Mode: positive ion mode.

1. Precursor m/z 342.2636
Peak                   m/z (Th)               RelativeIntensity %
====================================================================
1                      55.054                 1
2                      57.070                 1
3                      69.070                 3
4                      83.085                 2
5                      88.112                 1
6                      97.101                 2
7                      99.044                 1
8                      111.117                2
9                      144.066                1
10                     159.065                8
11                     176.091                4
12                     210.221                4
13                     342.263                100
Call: The ion is C19H36NO4+. Confidence 0.97. Observed at 53 s. CE 30.
Peaks:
m/z 55.054 C4H7+
m/z 57.070 C4H9+
m/z 69.070 C5H9+
m/z 83.085 C6H11+
m/z 88.112 C5H14N+
m/z 97.101 C7H13+
m/z 99.044 C5H7O2+
m/z 111.117 C8H15+
m/z 144.066 C6H10NO3+
m/z 159.065 C7H11O4+
m/z 176.091 C7H14NO4+
m/z 210.221 C14H28N+
m/z 342.263 C19H36NO4+ precursor

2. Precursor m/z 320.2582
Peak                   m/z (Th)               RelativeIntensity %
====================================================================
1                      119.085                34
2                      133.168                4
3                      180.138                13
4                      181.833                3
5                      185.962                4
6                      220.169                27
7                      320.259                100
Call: Likely formula C20H33NO2 ([M+H]+, ion C20H34NO2+). Confidence 0.71. Observed at 54 s. CE 30.
Peaks:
m/z 119.085 C9H11+
m/z 180.138 C11H18NO+
m/z 220.169 C14H22NO+
m/z 320.259 C20H34NO2+ precursor

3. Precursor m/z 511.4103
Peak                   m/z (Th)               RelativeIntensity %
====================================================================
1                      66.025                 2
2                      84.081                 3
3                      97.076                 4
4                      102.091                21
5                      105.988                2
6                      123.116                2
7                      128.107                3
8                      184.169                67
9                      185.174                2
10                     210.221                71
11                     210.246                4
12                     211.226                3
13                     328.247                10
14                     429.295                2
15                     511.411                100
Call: Level 4: C29H55N2O5+. Observed at 54 s. CE 30.
Peaks:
m/z 84.081 C5H10N+
m/z 97.076 C5H9N2+
m/z 102.091 C5H12NO+
m/z 128.107 C7H14NO+
m/z 184.169 C11H22NO+
m/z 210.221 C14H28N+
m/z 328.247 C18H34NO4+
m/z 511.411 C29H55N2O5+ precursor

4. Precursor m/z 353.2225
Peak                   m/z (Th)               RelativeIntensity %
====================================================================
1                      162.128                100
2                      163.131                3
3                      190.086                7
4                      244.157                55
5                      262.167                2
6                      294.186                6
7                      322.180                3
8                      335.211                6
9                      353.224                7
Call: The ion is C22H29N2O2+. Class: Oxazinanes. Confidence 1.00. Observed at 55 s. CE 30.
Peaks:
m/z 162.128 C11H16N+
m/z 190.086 C11H12NO2+
m/z 244.157 C15H20N2O+•
m/z 294.186 C20H24NO+ loss of C2H5NO
m/z 335.211 C22H27N2O+ loss of H2O
m/z 353.224 C22H29N2O2+ precursor

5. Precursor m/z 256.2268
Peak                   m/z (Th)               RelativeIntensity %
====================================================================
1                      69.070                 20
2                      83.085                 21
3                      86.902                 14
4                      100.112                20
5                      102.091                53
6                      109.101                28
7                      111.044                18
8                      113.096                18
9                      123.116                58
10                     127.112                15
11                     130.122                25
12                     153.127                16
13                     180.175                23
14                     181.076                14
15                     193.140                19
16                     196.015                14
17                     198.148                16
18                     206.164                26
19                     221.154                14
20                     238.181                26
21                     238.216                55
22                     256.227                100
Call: The ion is C15H30NO2+. Confidence 0.99. Observed at 55 s. CE 30.
Peaks:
m/z 69.070 C5H9+
m/z 83.085 C6H11+
m/z 100.112 C6H14N+
m/z 102.091 C5H12NO+
m/z 109.101 C8H13+
m/z 111.044 C6H7O2+
m/z 113.096 C7H13O+
m/z 123.116 C9H15+
m/z 127.112 C8H15O+
m/z 130.122 C7H16NO+
m/z 153.127 C10H17O+
m/z 180.175 C12H22N+ loss of C3H8O2
m/z 198.148 C11H20NO2+ loss of C4H10
m/z 238.216 C15H28NO+ loss of H2O
m/z 256.227 C15H30NO2+ precursor

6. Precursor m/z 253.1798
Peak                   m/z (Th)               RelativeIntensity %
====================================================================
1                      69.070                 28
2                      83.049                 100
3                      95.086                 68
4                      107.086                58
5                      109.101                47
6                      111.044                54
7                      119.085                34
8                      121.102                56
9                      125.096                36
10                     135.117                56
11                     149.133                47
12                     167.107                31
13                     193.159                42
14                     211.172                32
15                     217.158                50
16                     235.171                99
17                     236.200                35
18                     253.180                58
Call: The ion is C15H25O3+. Confidence 0.99. Observed at 56 s. CE 30.
Peaks:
m/z 69.070 C5H9+
m/z 83.049 C5H7O+
m/z 95.086 C7H11+
m/z 107.086 C8H11+
m/z 109.101 C8H13+
m/z 111.044 C6H7O2+
m/z 119.085 C9H11+
m/z 121.102 C9H13+
m/z 125.096 C8H13O+
m/z 135.117 C10H15+
m/z 149.133 C11H17+
m/z 167.107 C10H15O2+ loss of C5H10O
m/z 193.159 C13H21O+ loss of C2H4O2
m/z 217.158 C15H21O+ loss of 2 H2O
m/z 253.180 C15H25O3+ precursor

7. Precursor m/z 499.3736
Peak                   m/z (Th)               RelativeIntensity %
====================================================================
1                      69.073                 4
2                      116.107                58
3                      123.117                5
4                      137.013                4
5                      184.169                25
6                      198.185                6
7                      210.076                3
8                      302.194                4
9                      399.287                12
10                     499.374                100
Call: Likely formula C27H50N2O6 ([M+H]+, ion C27H51N2O6+). Confidence 0.93. Observed at 56 s. CE 30.
Peaks:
m/z 116.107 C6H14NO+
m/z 123.117 C9H15+
m/z 184.169 C11H22NO+
m/z 198.185 C12H24NO+
m/z 210.076 C10H12NO4+
m/z 499.374 C27H51N2O6+ precursor

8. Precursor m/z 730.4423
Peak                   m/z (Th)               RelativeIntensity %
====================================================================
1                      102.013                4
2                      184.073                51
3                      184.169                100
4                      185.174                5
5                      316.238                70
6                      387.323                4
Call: The ion is best explained as C41H65NO8P+. Observed at 57 s. CE 30.
Peaks:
m/z 184.073 C5H15NO4P+
m/z 184.169 C11H22NO+
m/z 316.238 C21H32O2+•

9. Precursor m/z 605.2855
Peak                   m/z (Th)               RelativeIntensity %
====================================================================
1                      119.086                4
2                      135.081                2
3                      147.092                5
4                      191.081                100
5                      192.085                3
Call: Formula only (level 4): ion C23H46FN4O11S+; adduct uncertain. Observed at 58 s. CE 30.

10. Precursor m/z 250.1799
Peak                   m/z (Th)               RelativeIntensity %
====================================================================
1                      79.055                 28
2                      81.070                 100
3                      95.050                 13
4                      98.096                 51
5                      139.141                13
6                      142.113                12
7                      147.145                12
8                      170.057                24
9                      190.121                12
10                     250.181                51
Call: Likely formula C15H23NO2 ([M+H]+, ion C15H24NO2+). Class: Phenol ethers. Confidence 0.95. Observed at 58 s. CE 30.
Peaks:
m/z 79.055 C6H7+
m/z 81.070 C6H9+
m/z 95.050 C6H7O+
m/z 98.096 C6H12N+
m/z 250.181 C15H24NO2+ precursor

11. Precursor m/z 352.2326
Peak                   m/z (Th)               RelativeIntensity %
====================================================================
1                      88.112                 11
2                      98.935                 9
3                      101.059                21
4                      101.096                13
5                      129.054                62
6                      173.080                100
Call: Likely formula C16H30O7 ([M+NH4]+, ion C16H34NO7+). Confidence 0.95. Observed at 60 s. CE 30.
Peaks:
m/z 101.059 C5H9O2+
m/z 101.096 C6H13O+
m/z 129.054 C6H9O3+
m/z 173.080 C8H13O4+
Candidates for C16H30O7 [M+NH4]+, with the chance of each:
CCCCOCCOCCOCCOC(=O)CCCC(=O)OC (in silico) (0.18)
something else (0.82)

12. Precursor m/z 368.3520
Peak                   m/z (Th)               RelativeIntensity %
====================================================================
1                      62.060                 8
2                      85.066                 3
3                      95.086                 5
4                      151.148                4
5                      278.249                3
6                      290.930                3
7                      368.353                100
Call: Lipid: NAE 21:1 (C23H45NO2, [M+H]+). Observed at 60 s. CE 30.
Peaks:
m/z 62.060 C2H8NO+
m/z 95.086 C7H11+
m/z 151.148 C11H19+
m/z 368.353 C23H46NO2+ precursor

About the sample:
Acquired on: Thermo Orbitrap ID-X Tribrid
Study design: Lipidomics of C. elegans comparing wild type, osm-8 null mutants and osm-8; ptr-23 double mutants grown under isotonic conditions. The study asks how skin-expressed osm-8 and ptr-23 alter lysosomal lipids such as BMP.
Run type: pooled QC
Method: positive mode lipidomics, C18
Run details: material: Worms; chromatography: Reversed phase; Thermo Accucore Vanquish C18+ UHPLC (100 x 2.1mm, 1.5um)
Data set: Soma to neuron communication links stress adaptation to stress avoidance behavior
